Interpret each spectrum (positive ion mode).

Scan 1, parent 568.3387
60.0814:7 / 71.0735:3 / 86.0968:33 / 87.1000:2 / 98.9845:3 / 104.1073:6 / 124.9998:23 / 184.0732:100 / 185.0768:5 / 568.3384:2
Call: Level 3: LPC 22:6 | C30H50NO7P | [M+H]+. Retention time: 172 s.
Peaks:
  60.0814 C3H10N+
  86.0968 C5H12N+
  104.1073 C5H14NO+
  124.9998 C2H6O4P+
  184.0732 C5H15NO4P+
  568.3384 C30H51NO7P+ precursor

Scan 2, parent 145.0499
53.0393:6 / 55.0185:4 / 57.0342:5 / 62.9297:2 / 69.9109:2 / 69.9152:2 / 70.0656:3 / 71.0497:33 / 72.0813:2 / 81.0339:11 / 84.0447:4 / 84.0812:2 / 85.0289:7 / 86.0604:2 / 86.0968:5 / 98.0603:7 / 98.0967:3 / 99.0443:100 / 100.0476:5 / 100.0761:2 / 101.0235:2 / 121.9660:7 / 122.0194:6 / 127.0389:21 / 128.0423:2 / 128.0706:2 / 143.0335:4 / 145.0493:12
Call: Ion formula C6H9O4+; adduct and structure open. Confidence 1.00. Retention time: 122 s.
Peaks:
  53.0393 C4H5+
  57.0342 C3H5O+
  71.0497 C4H7O+
  81.0339 C5H5O+
  85.0289 C4H5O2+
  99.0443 C5H7O2+
  127.0389 C6H7O3+
  145.0493 C6H9O4+ precursor

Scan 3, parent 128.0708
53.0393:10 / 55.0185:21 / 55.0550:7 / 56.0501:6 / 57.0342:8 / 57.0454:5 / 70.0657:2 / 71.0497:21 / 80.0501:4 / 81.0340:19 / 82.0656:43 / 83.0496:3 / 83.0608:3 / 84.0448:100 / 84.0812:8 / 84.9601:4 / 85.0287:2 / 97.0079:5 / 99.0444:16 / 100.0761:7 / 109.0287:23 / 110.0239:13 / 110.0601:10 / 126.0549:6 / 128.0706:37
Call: Ion formula C6H10NO2+; adduct and structure open. Confidence 1.00. Retention time: 107 s.
Peaks:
  53.0393 C4H5+
  55.0185 C3H3O+
  55.0550 C4H7+
  56.0501 C3H6N+
  57.0342 C3H5O+
  71.0497 C4H7O+
  81.0340 C5H5O+
  82.0656 C5H8N+
  84.0448 C4H6NO+
  84.0812 C5H10N+
  99.0444 C5H7O2+
  100.0761 C5H10NO+
  110.0601 C6H8NO+
  128.0706 C6H10NO2+ precursor

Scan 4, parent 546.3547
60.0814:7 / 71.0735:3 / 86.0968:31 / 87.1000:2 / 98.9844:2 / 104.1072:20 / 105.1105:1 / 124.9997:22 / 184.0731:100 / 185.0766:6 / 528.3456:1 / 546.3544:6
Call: lysophosphatidylcholine; LPC 20:3; C28H52NO7P; [M+H]+. Retention time: 178 s.
Peaks:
  60.0814 C3H10N+
  86.0968 C5H12N+
  104.1072 C5H14NO+
  124.9997 C2H6O4P+
  184.0731 C5H15NO4P+
  546.3544 C28H53NO7P+ precursor

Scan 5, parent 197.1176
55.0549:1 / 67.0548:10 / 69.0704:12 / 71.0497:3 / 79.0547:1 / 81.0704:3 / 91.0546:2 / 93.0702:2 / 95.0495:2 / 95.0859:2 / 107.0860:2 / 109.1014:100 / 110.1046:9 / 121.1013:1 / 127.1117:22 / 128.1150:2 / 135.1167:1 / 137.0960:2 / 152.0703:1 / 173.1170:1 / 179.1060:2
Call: Ion formula C11H17O3+; adduct and structure open. Confidence 0.98. Retention time: 147 s.
Peaks:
  67.0548 C5H7+
  69.0704 C5H9+
  109.1014 C8H13+
  127.1117 C8H15O+

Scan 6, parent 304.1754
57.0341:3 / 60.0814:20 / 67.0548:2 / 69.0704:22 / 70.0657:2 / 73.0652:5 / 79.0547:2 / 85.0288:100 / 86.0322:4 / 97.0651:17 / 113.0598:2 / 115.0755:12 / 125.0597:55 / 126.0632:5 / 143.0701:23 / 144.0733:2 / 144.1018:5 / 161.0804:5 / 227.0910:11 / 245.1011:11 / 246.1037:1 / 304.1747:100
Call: Level 3: CAR 7:1;O2 | C14H25NO6 | [M+H]+. Retention time: 109 s.
Peaks:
  60.0814 C3H10N+
  69.0704 C5H9+
  73.0652 C4H9O+
  85.0288 C4H5O2+
  97.0651 C6H9O+
  115.0755 C6H11O2+
  125.0597 C7H9O2+
  143.0701 C7H11O3+
  144.1018 C7H14NO2+
  161.0804 C7H13O4+
  227.0910 C11H15O5+
  245.1011 C11H17O6+
  304.1747 C14H26NO6+ precursor

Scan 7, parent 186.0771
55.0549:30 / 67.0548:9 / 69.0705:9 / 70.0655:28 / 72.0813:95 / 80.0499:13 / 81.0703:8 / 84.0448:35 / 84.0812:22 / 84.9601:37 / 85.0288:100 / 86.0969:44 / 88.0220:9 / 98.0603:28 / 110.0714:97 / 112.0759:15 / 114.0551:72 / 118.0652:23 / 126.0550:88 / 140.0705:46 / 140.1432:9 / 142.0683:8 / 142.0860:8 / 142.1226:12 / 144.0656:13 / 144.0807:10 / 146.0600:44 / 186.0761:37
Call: Ion formula C8H12NO4+; adduct and structure open. Confidence 0.92. Retention time: 127 s.
Peaks:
  55.0549 C4H7+
  67.0548 C5H7+
  69.0705 C5H9+
  70.0655 C4H8N+
  72.0813 C4H10N+
  80.0499 C5H6N+
  81.0703 C6H9+
  84.0448 C4H6NO+
  84.0812 C5H10N+
  85.0288 C4H5O2+
  86.0969 C5H12N+
  98.0603 C5H8NO+
  114.0551 C5H8NO2+
  126.0550 C6H8NO2+
  140.0705 C7H10NO2+
  142.0860 C7H12NO2+
  144.0656 C6H10NO3+
  186.0761 C8H12NO4+ precursor

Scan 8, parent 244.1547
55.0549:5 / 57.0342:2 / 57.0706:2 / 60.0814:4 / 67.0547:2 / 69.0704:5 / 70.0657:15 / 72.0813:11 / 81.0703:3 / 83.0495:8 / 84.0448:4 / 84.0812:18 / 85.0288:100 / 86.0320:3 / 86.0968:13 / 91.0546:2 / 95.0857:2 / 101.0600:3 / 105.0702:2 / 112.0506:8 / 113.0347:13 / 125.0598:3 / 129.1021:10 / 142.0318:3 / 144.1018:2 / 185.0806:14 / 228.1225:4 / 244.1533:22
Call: acylcarnitine; CAR 5:1; C12H21NO4; [M+H]+. Retention time: 120 s.
Peaks:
  55.0549 C4H7+
  60.0814 C3H10N+
  69.0704 C5H9+
  70.0657 C4H8N+
  72.0813 C4H10N+
  83.0495 C5H7O+
  84.0812 C5H10N+
  85.0288 C4H5O2+
  86.0968 C5H12N+
  185.0806 C9H13O4+
  244.1533 C12H22NO4+ precursor

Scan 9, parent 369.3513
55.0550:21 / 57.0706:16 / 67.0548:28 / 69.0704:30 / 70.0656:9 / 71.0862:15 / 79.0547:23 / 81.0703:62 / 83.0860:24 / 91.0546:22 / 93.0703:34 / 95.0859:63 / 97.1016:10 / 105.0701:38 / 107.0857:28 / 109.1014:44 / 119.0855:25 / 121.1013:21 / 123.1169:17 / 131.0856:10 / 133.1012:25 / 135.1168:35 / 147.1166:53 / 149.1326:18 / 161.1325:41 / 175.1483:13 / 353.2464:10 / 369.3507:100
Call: Level 4: C27H45+. Retention time: 151 s.
Peaks:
  55.0550 C4H7+
  57.0706 C4H9+
  67.0548 C5H7+
  69.0704 C5H9+
  71.0862 C5H11+
  79.0547 C6H7+
  81.0703 C6H9+
  83.0860 C6H11+
  91.0546 C7H7+
  93.0703 C7H9+
  95.0859 C7H11+
  97.1016 C7H13+
  105.0701 C8H9+
  107.0857 C8H11+
  109.1014 C8H13+
  119.0855 C9H11+
  121.1013 C9H13+
  123.1169 C9H15+
  131.0856 C10H11+
  133.1012 C10H13+
  135.1168 C10H15+
  147.1166 C11H15+
  149.1326 C11H17+
  161.1325 C12H17+
  175.1483 C13H19+
  369.3507 C27H45+ precursor

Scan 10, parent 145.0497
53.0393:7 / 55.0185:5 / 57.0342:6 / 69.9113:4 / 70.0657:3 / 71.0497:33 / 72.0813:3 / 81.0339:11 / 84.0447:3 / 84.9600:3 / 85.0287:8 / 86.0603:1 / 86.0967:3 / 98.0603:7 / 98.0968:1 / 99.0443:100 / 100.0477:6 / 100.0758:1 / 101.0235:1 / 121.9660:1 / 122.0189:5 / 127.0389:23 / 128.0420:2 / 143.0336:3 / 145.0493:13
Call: Ion formula C6H9O4+; adduct and structure open. Confidence 1.00. Retention time: 111 s.
Peaks:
  53.0393 C4H5+
  55.0185 C3H3O+
  57.0342 C3H5O+
  71.0497 C4H7O+
  81.0339 C5H5O+
  85.0287 C4H5O2+
  99.0443 C5H7O2+
  127.0389 C6H7O3+
  145.0493 C6H9O4+ precursor

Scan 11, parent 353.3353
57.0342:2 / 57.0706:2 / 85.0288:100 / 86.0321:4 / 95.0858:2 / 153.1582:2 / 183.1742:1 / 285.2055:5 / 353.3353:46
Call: Unassigned. Retention time: 164 s.

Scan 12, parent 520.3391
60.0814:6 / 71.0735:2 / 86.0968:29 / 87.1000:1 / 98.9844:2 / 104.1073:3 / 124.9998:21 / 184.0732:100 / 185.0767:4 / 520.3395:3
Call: lysophosphatidylcholine; LPC 18:2; C26H50NO7P; [M+H]+. Retention time: 172 s.
Peaks:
  60.0814 C3H10N+
  86.0968 C5H12N+
  124.9998 C2H6O4P+
  184.0732 C5H15NO4P+
  520.3395 C26H51NO7P+ precursor

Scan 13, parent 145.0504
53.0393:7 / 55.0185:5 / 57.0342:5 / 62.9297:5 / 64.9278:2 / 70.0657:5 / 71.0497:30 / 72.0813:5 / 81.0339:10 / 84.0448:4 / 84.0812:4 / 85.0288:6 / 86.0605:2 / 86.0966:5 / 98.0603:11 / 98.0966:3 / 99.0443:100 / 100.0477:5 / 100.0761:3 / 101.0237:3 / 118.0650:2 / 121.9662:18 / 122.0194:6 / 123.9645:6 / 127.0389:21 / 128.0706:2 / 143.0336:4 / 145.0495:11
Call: Ion formula C6H9O4+; adduct and structure open. Confidence 1.00. Retention time: 132 s.
Peaks:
  53.0393 C4H5+
  55.0185 C3H3O+
  57.0342 C3H5O+
  71.0497 C4H7O+
  81.0339 C5H5O+
  85.0288 C4H5O2+
  99.0443 C5H7O2+
  127.0389 C6H7O3+
  145.0495 C6H9O4+ precursor

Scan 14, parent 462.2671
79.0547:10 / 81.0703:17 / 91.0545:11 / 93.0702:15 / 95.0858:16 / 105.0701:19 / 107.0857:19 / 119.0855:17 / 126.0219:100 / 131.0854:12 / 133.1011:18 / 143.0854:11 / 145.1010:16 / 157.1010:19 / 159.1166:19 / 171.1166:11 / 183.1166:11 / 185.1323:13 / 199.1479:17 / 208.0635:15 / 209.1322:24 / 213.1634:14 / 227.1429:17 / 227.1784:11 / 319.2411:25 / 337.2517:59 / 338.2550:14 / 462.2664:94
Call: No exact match. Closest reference: Taurocholic acid, CC(CCC(=O)NCCS(=O)(=O)O)C1CCC2C3C(O)CC4CC(O)CCC4(C)C3CC(O)C12C ([M+H-2H2O]+ 480.2778), shifted by -18.0106 (-H2O). Ion formula C26H40NO4S+. The formula is firmer than the structure. Retention time: 154 s.
Peaks:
  79.0547 C6H7+
  81.0703 C6H9+
  91.0545 C7H7+
  93.0702 C7H9+
  95.0858 C7H11+
  105.0701 C8H9+
  107.0857 C8H11+
  119.0855 C9H11+
  126.0219 C2H8NO3S+
  131.0854 C10H11+
  133.1011 C10H13+
  143.0854 C11H11+
  145.1010 C11H13+
  157.1010 C12H13+
  159.1166 C12H15+
  171.1166 C13H15+
  183.1166 C14H15+
  185.1323 C14H17+
  199.1479 C15H19+
  208.0635 C7H14NO4S+
  209.1322 C16H17+
  213.1634 C16H21+
  319.2411 C24H31+
  337.2517 C24H33O+
  462.2664 C26H40NO4S+ precursor

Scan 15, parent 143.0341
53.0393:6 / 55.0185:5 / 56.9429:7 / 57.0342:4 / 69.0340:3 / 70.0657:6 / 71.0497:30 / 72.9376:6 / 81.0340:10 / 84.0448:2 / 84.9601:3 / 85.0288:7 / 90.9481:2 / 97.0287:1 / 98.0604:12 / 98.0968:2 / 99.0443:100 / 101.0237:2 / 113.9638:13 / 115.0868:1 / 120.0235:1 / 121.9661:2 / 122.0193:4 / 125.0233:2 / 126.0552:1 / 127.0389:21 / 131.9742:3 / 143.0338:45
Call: Ion formula C6H7O4+; adduct and structure open. Confidence 0.98. Retention time: 110 s.
Peaks:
  53.0393 C4H5+
  55.0185 C3H3O+
  57.0342 C3H5O+
  71.0497 C4H7O+
  81.0340 C5H5O+
  85.0288 C4H5O2+
  99.0443 C5H7O2+
  143.0338 C6H7O4+ precursor

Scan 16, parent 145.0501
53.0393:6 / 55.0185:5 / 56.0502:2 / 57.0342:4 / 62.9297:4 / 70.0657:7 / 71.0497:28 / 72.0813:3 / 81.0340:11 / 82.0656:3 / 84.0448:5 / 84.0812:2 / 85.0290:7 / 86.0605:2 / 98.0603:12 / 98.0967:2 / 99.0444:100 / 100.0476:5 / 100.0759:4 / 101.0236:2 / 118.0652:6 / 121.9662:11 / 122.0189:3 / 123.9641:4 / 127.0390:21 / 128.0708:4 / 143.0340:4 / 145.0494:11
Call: Ion formula C6H9O4+; adduct and structure open. Confidence 1.00. Retention time: 143 s.
Peaks:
  53.0393 C4H5+
  55.0185 C3H3O+
  57.0342 C3H5O+
  71.0497 C4H7O+
  81.0340 C5H5O+
  85.0290 C4H5O2+
  99.0444 C5H7O2+
  127.0390 C6H7O3+
  145.0494 C6H9O4+ precursor

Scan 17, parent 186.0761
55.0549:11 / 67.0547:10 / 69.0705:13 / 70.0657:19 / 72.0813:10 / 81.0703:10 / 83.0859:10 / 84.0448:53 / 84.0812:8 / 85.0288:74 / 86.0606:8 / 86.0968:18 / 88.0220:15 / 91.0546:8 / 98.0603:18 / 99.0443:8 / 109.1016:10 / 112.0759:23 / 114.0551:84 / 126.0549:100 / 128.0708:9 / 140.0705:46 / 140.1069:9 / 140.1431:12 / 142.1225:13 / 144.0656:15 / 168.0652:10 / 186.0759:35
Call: Ion formula C8H12NO4+; adduct and structure open. Confidence 0.99. Retention time: 155 s.
Peaks:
  55.0549 C4H7+
  67.0547 C5H7+
  69.0705 C5H9+
  70.0657 C4H8N+
  72.0813 C4H10N+
  81.0703 C6H9+
  83.0859 C6H11+
  84.0448 C4H6NO+
  84.0812 C5H10N+
  85.0288 C4H5O2+
  86.0606 C4H8NO+
  86.0968 C5H12N+
  91.0546 C7H7+
  98.0603 C5H8NO+
  99.0443 C5H7O2+
  112.0759 C6H10NO+
  114.0551 C5H8NO2+
  126.0549 C6H8NO2+
  128.0708 C6H10NO2+
  140.0705 C7H10NO2+
  144.0656 C6H10NO3+
  168.0652 C8H10NO3+
  186.0759 C8H12NO4+ precursor

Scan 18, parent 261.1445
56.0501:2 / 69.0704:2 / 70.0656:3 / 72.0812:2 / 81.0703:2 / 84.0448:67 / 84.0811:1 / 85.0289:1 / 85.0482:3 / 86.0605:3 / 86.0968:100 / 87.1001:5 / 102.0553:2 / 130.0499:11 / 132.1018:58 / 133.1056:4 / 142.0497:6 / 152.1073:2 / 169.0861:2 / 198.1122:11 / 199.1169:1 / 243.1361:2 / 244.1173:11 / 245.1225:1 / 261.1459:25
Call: gamma-Glutamylleucine, C11H20N2O5, [M+H]+, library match (level 2). SMILES CC(C)CC(NC(=O)CCC(N)C(=O)O)C(=O)O No standard was run, so an isomer is possible. (Carboxylic acids and derivatives). Retention time: 117 s.
Peaks:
  56.0501 C3H6N+
  84.0448 C4H6NO+
  86.0605 C4H8NO+
  86.0968 C5H12N+
  102.0553 C4H8NO2+
  130.0499 C5H8NO3+
  132.1018 C6H14NO2+
  142.0497 C6H8NO3+
  152.1073 C9H14NO+
  169.0861 C9H13O3+
  198.1122 C10H16NO3+
  244.1173 C11H18NO5+
  261.1459 C11H21N2O5+ precursor

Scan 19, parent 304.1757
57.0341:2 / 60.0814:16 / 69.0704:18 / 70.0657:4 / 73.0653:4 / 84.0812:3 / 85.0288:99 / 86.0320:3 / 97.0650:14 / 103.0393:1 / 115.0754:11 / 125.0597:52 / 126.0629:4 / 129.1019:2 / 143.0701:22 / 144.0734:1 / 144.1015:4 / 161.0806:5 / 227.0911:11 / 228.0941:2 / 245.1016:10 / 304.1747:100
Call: Lipid: CAR 7:1;O2 (C14H25NO6, [M+H]+). Retention time: 120 s.
Peaks:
  60.0814 C3H10N+
  69.0704 C5H9+
  70.0657 C4H8N+
  73.0653 C4H9O+
  85.0288 C4H5O2+
  97.0650 C6H9O+
  115.0754 C6H11O2+
  125.0597 C7H9O2+
  143.0701 C7H11O3+
  144.1015 C7H14NO2+
  161.0806 C7H13O4+
  227.0911 C11H15O5+
  245.1016 C11H17O6+
  304.1747 C14H26NO6+ precursor

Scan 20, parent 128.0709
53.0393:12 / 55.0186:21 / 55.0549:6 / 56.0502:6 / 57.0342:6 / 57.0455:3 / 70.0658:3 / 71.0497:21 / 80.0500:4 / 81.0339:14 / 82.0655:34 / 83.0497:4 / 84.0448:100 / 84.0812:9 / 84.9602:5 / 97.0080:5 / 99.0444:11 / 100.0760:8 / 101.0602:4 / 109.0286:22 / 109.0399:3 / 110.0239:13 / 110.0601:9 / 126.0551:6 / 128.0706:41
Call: Ion formula C6H10NO2+; adduct and structure open. Confidence 1.00. Retention time: 118 s.
Peaks:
  53.0393 C4H5+
  55.0186 C3H3O+
  55.0549 C4H7+
  56.0502 C3H6N+
  57.0342 C3H5O+
  71.0497 C4H7O+
  81.0339 C5H5O+
  82.0655 C5H8N+
  84.0448 C4H6NO+
  84.0812 C5H10N+
  99.0444 C5H7O2+
  100.0760 C5H10NO+
  110.0601 C6H8NO+
  128.0706 C6H10NO2+ precursor

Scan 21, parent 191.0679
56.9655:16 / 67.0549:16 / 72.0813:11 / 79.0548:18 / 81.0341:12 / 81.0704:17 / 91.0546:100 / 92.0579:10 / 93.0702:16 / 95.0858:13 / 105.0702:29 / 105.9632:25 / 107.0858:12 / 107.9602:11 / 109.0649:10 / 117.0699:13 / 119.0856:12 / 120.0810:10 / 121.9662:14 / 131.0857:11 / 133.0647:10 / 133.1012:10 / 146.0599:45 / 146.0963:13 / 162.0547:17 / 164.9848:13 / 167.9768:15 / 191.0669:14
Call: Ion formula C9H12NaO3+; adduct and structure open. Another ion of the same compound would help confirm this. Confidence 0.91. Retention time: 114 s.
Peaks:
  67.0549 C5H7+
  79.0548 C6H7+
  81.0341 C5H5O+
  81.0704 C6H9+
  91.0546 C7H7+
  93.0702 C7H9+
  95.0858 C7H11+
  105.0702 C8H9+
  107.0858 C8H11+
  109.0649 C7H9O+
  117.0699 C9H9+
  133.0647 C9H9O+
  191.0669 C9H12NaO3+ precursor

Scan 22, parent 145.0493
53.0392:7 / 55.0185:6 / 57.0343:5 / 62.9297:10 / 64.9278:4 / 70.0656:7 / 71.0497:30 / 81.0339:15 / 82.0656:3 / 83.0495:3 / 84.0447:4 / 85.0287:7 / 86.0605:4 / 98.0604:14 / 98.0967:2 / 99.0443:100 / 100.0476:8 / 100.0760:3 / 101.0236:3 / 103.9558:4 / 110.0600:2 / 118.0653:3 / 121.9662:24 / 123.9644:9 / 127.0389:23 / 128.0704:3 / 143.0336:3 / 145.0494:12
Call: Ion formula C6H9O4+; adduct and structure open. Confidence 1.00. Retention time: 175 s.
Peaks:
  53.0392 C4H5+
  55.0185 C3H3O+
  57.0343 C3H5O+
  71.0497 C4H7O+
  81.0339 C5H5O+
  85.0287 C4H5O2+
  99.0443 C5H7O2+
  127.0389 C6H7O3+
  145.0494 C6H9O4+ precursor

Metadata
Organism or sample type: Mus musculus
MS platform: Q Exactive Plus
Study design: Mice infected with Trypanosoma cruzi were treated with carnitine, benznidazole or vehicle, and compared with uninfected mice. Liver and oesophagus metabolomes were profiled at day 17 after infection to test how carnitine supplementation alters infection-induced metabolic changes.
Method: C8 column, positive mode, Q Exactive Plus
Treatment: infected, benznidazole
Material: liver
Health: acute Chagas disease
Strain: C3H/HeJ
Time: 17 days after infection
Project: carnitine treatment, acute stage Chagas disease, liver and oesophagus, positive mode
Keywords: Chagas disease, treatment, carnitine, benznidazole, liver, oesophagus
